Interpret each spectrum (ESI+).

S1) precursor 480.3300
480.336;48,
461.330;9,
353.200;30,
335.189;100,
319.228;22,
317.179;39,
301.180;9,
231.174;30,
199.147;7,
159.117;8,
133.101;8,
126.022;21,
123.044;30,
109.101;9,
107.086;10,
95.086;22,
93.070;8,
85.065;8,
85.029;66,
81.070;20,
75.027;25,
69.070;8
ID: Level 3: CAR 20:4;O2 | C27H45NO6 | [M+H]+. tR 265 s.
Annotated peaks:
  69.070 C5H9+
  81.070 C6H9+
  85.029 C4H5O2+
  85.065 C5H9O+
  93.070 C7H9+
  95.086 C7H11+
  107.086 C8H11+
  109.101 C8H13+
  123.044 C7H7O2+
  133.101 C10H13+
  159.117 C12H15+
  199.147 C15H19+
  231.174 C16H23O+
  319.228 C20H31O3+
  480.336 C27H46NO6+ precursor

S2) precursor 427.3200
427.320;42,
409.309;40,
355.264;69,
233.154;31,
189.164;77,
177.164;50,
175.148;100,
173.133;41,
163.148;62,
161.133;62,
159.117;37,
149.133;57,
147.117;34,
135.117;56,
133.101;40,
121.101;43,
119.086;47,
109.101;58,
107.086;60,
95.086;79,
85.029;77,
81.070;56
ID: The ion is C28H43O3+. Confidence 1.00. tR 262 s.
Annotated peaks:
  81.070 C6H9+
  85.029 C4H5O2+
  95.086 C7H11+
  107.086 C8H11+
  109.101 C8H13+
  119.086 C9H11+
  121.101 C9H13+
  133.101 C10H13+
  135.117 C10H15+
  147.117 C11H15+
  149.133 C11H17+
  159.117 C12H15+
  161.133 C12H17+
  163.148 C12H19+
  173.133 C13H17+
  175.148 C13H19+
  177.164 C13H21+
  189.164 C14H21+
  233.154 C15H21O2+
  355.264 C24H35O2+
  409.309 C28H41O2+
  427.320 C28H43O3+ precursor

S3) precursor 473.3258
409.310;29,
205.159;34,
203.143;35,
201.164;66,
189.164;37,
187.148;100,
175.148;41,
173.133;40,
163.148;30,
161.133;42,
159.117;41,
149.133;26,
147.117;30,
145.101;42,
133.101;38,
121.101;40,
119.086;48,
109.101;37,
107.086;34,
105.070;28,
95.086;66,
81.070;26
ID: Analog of ilexgeninA (CC1CCC2(C(=O)O)CCC3(C)C(=CCC4C5(C)CCC(O)C(C)(C(=O)O)C5CCC43C)C2C1(C)O); mass difference -30.0106, -CH2O. That gives C29H44O5 ([M+H]+). The formula is firmer than the structure. tR 261 s.
Annotated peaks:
  81.070 C6H9+
  95.086 C7H11+
  105.070 C8H9+
  107.086 C8H11+
  109.101 C8H13+
  119.086 C9H11+
  121.101 C9H13+
  133.101 C10H13+
  145.101 C11H13+
  147.117 C11H15+
  149.133 C11H17+
  159.117 C12H15+
  161.133 C12H17+
  163.148 C12H19+
  173.133 C13H17+
  175.148 C13H19+
  187.148 C14H19+
  189.164 C14H21+
  201.164 C15H21+
  409.310 C28H41O2+

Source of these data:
Organism: Mus musculus
MS platform: Q Exactive
Preparation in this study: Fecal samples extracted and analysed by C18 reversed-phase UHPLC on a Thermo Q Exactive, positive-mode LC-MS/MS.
Sample: latitude and longitude as deposited: 42.06 N, 87.67 W; time: day 2 of sleep disruption; medium: regular chow diet; method: C18 RP UHPLC, Q Exactive, positive mode; strain: C57BL/6N; material: feces; treatment: sleep disruption
Project: ONR MouseStudy
Tags: Sleep Disruption
Accession: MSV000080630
